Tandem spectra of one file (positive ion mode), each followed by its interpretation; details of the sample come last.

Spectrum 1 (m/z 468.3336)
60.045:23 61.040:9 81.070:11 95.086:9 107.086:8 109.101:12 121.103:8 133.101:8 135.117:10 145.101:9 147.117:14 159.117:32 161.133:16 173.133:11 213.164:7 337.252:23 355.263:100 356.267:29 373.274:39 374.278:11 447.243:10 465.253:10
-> Ion formula C26H46NO6+; adduct and structure open. Class: Steroids and steroid derivatives. (p = 0.92). Observed at 4.0 min.
Annotated peaks: 373.274 C24H37O3+; 355.263 C24H35O2+; 337.252 C24H33O+; 213.164 C16H21+; 173.133 C13H17+; 161.133 C12H17+; 159.117 C12H15+; 147.117 C11H15+; 145.101 C11H13+; 135.117 C10H15+; 133.101 C10H13+; 109.101 C8H13+; 107.086 C8H11+; 95.086 C7H11+; 81.070 C6H9+

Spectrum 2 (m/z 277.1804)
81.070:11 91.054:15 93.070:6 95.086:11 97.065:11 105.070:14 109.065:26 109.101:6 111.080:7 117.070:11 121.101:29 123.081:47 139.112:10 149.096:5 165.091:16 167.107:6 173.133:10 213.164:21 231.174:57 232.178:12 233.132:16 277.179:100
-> Ion formula C17H25O3+; adduct and structure open. (p = 1.00). Observed at 4.1 min.
Annotated peaks: 277.179 precursor; 231.174 C16H23O+; 213.164 C16H21+; 173.133 C13H17+; 167.107 C10H15O2+; 165.091 C10H13O2+; 149.096 C10H13O+; 139.112 C9H15O+; 123.081 C8H11O+; 121.101 C9H13+; 117.070 C9H9+; 111.080 C7H11O+; 109.101 C8H13+; 109.065 C7H9O+; 105.070 C8H9+; 97.065 C6H9O+; 95.086 C7H11+; 93.070 C7H9+; 91.054 C7H7+; 81.070 C6H9+

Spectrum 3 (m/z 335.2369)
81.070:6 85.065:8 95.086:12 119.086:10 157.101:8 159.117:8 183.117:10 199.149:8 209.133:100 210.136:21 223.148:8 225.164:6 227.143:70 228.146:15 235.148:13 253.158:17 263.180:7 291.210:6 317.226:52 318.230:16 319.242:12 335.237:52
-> Tentative composition C24H31O+. (p = 0.85). Observed at 4.1 min.
Annotated peaks: 335.237 precursor; 317.226 C24H29+; 291.210 C22H27+; 263.180 C20H23+; 253.158 C18H21O+; 235.148 C18H19+; 227.143 C16H19O+; 225.164 C17H21+; 223.148 C17H19+; 209.133 C16H17+; 199.149 C15H19+; 183.117 C14H15+; 159.117 C12H15+; 157.101 C12H13+; 119.086 C9H11+; 95.086 C7H11+; 85.065 C5H9O+; 81.070 C6H9+

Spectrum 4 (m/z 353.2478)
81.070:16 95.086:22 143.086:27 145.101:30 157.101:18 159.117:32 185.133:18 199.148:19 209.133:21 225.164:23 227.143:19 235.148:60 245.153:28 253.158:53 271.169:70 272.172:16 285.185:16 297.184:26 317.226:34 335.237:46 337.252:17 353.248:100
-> Ion formula C24H33O2+; adduct and structure open. Class: Steroids and steroid derivatives. (p = 0.99). Observed at 4.1 min.
Annotated peaks: 353.248 precursor; 335.237 C24H31O+; 317.226 C24H29+; 297.184 C20H25O2+; 285.185 C19H25O2+; 271.169 C18H23O2+; 253.158 C18H21O+; 245.153 C16H21O2+; 235.148 C18H19+; 227.143 C16H19O+; 225.164 C17H21+; 209.133 C16H17+; 199.148 C15H19+; 185.133 C14H17+; 159.117 C12H15+; 157.101 C12H13+; 145.101 C11H13+; 143.086 C11H11+; 95.086 C7H11+; 81.070 C6H9+

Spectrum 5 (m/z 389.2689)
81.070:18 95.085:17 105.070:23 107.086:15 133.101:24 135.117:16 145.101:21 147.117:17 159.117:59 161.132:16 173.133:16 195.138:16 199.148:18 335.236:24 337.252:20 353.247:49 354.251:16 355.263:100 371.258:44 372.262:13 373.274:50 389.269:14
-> Level 3: related to the [M+H-2H2O]+ ion of Muricholic acid, CC(CCC(=O)O)C1CCC2C3C(O)C(O)C4CC(O)CCC4(C)C3CCC12C, with +O (+15.9949 Da). Ion formula C24H37O4+. The formula is firmer than the structure. Observed at 4.1 min.
Annotated peaks: 389.269 precursor; 371.258 C24H35O3+; 353.247 C24H33O2+; 335.236 C24H31O+; 199.148 C15H19+; 195.138 C12H19O2+; 173.133 C13H17+; 161.132 C12H17+; 159.117 C12H15+; 147.117 C11H15+; 145.101 C11H13+; 135.117 C10H15+; 133.101 C10H13+; 107.086 C8H11+; 105.070 C8H9+; 95.085 C7H11+; 81.070 C6H9+

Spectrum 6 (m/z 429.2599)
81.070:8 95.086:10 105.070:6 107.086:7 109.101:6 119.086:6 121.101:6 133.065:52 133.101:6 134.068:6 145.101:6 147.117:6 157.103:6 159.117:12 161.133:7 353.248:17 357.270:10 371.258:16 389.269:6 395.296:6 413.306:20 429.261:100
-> Ion C24H38NaO5+, likely [M+Na]+ of C24H38O5; structure open. Class: Steroids and steroid derivatives. (p = 0.99). Observed at 4.1 min.
Possible structures for C24H38O5 [M+Na]+ (probability): 9% 3alpha,6beta,7beta-Trihydroxy-5beta-chol-22-en-24-oic Acid, CC(C=CC(=O)O)C1CCC2C3C(O)C(O)C4CC(O)CCC4(C)C3CCC12C; 9% 7-Ketodeoxycholic acid, CC(CCC(=O)O)C1CCC2C3C(=O)CC4CC(O)CCC4(C)C3CC(O)C12C; 82% other
Annotated peaks: 429.261 precursor; 161.133 C12H17+; 159.117 C12H15+; 147.117 C11H15+; 145.101 C11H13+; 133.101 C10H13+; 133.065 C9H9O+; 121.101 C9H13+; 119.086 C9H11+; 109.101 C8H13+; 107.086 C8H11+; 105.070 C8H9+; 95.086 C7H11+; 81.070 C6H9+

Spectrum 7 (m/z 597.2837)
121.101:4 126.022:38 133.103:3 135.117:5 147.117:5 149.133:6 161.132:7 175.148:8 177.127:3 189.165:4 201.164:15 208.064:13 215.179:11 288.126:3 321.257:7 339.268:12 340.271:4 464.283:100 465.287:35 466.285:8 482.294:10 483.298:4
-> Taurochenodeoxycholic acid 3-sulfate, CC(CCC(=O)NCCS(=O)(=O)O)C1CCC2C3C(O)CC4CC(OS(=O)(=O)O)CCC4(C)C3CCC12C or a close isomer (C26H45NO9S2, [M+NH4]+). Class: Steroids and steroid derivatives. (p = 0.91). Observed at 4.1 min.
Possible structures for C26H45NO9S2 [M+NH4]+ (probability): 38% Taurochenodeoxycholic acid 3-sulfate, CC(CCC(=O)NCCS(=O)(=O)O)C1CCC2C3C(O)CC4CC(OS(=O)(=O)O)CCC4(C)C3CCC12C; 12% Taurochenodeoxycholic acid 7-sulfate, CC(CCC(=O)NCCS(=O)(=O)O)C1CCC2C3C(OS(=O)(=O)O)CC4CC(O)CCC4(C)C3CCC12C; 9% taurodeoxycholic acid 3-sulfate, CC(CCC(=O)NCCS(=O)(=O)O)C1CCC2C3CCC4CC(OS(=O)(=O)O)CCC4(C)C3CC(O)C12C; 41% other
Annotated peaks: 482.294 C23H48NO5S2+; 464.283 C22H42NO9+; 339.268 C24H35O+; 215.179 C16H23+; 208.064 C7H14NO4S+; 201.164 C15H21+; 189.165 C14H21+; 175.148 C13H19+; 161.132 C12H17+; 149.133 C11H17+; 147.117 C11H15+; 135.117 C10H15+; 126.022 C2H8NO3S+; 121.101 C9H13+

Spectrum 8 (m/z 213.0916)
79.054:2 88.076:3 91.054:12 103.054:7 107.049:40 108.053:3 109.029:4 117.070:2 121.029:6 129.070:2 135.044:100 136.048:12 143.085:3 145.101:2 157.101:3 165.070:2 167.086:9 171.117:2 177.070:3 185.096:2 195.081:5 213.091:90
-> Ion formula C14H13O2+; adduct and structure open. Class: Stilbenes. (p = 1.00). Observed at 4.2 min.
Annotated peaks: 213.091 precursor; 195.081 C14H11O+; 167.086 C13H11+; 135.044 C8H7O2+; 121.029 C7H5O2+; 107.049 C7H7O+; 103.054 C8H7+; 91.054 C7H7+

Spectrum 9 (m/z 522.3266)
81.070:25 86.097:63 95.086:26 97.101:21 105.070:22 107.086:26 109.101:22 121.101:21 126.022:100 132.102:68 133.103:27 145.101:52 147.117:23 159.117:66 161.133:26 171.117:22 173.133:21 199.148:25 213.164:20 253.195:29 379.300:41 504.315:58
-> Level 4: C29H48NO5S+. Observed at 4.2 min.
Annotated peaks: 504.315 C29H46NO4S+; 379.300 C27H39O+; 253.195 C19H25+; 213.164 C16H21+; 199.148 C15H19+; 173.133 C13H17+; 171.117 C13H15+; 161.133 C12H17+; 159.117 C12H15+; 147.117 C11H15+; 145.101 C11H13+; 132.102 C6H14NO2+; 126.022 C2H8NO3S+; 121.101 C9H13+; 109.101 C8H13+; 107.086 C8H11+; 105.070 C8H9+; 97.101 C7H13+; 95.086 C7H11+; 86.097 C5H12N+; 81.070 C6H9+

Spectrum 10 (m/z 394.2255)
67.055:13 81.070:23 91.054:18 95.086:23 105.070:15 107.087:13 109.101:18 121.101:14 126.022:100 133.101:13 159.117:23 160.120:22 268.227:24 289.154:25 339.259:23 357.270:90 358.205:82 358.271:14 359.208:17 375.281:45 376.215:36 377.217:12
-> Ion C18H36NO6S+, likely [M+H]+ of C18H35NO6S; structure open. Class: Fatty Acyls. (p = 0.95). Observed at 4.2 min.
Possible structures for C18H35NO6S [M+H]+ (probability): 19% O=C(O)CCCCCCCCCCCCCCC(=O)NCCS(=O)(=O)O (in silico); 81% other
Annotated peaks: 376.215 C18H34NO5S+; 358.205 C18H32NO4S+; 268.227 C16H30NO2+; 159.117 C12H15+; 133.101 C10H13+; 126.022 C2H8NO3S+; 121.101 C9H13+; 109.101 C8H13+; 105.070 C8H9+; 95.086 C7H11+; 91.054 C7H7+; 81.070 C6H9+; 67.055 C5H7+

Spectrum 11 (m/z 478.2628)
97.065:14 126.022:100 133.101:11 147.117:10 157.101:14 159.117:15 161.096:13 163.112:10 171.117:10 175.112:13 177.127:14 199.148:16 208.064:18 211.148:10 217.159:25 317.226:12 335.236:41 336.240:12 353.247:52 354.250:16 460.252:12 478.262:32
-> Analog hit: taurohyocholic acid | CC(CCC(=O)NCCS(=O)(=O)O)C1CCC2C3C(O)C(O)C4CC(O)CCC4(C)C3CCC12C | [M+H-2H2O]+ | delta -2.0157 | -H2. That gives C26H40NO5S+. Treat the relationship as a lead only. Observed at 4.2 min.
Annotated peaks: 478.262 precursor; 460.252 C26H38NO4S+; 353.247 C24H33O2+; 335.236 C24H31O+; 317.226 C24H29+; 211.148 C16H19+; 208.064 C7H14NO4S+; 199.148 C15H19+; 177.127 C12H17O+; 175.112 C12H15O+; 171.117 C13H15+; 163.112 C11H15O+; 161.096 C11H13O+; 159.117 C12H15+; 157.101 C12H13+; 147.117 C11H15+; 133.101 C10H13+; 126.022 C2H8NO3S+

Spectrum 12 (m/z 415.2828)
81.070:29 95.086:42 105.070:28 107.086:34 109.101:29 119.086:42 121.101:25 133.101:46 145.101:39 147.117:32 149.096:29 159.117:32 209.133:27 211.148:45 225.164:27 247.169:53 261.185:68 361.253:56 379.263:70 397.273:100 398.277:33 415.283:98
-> Level 3: related to the [M+H-H2O]+ ion of 3-Dehydrocholic acid, CC(CCC(=O)O)C1CCC2C3C(O)CC4CC(=O)CCC4(C)C3CC(O)C12C, with +C2H2 (+26.0157 Da). Ion formula C26H39O4+. Treat the relationship as a lead only. Observed at 4.2 min.
Annotated peaks: 415.283 precursor; 397.273 C26H37O3+; 379.263 C26H35O2+; 361.253 C26H33O+; 261.185 C17H25O2+; 247.169 C16H23O2+; 225.164 C17H21+; 211.148 C16H19+; 209.133 C16H17+; 159.117 C12H15+; 149.096 C10H13O+; 147.117 C11H15+; 145.101 C11H13+; 133.101 C10H13+; 121.101 C9H13+; 119.086 C9H11+; 107.086 C8H11+; 105.070 C8H9+

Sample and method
Organism: Mus musculus
Mass spectrometer: Q-Exactive
Preparation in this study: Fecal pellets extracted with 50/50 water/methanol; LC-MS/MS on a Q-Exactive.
Run details: extract: 50/50 water/methanol; medium: high-fat diet; cage: 5; time: collection 10; treatment: intermittent hypoxia (IHH); dose: 6 weeks; material: feces; setting: In chamber; genotype: LDLR knockout; latitude and longitude as deposited: 32.84 N, 117.26 W
Study: Mouse Fecal Metabolites
Tags: Mouse, Fecal, Feces
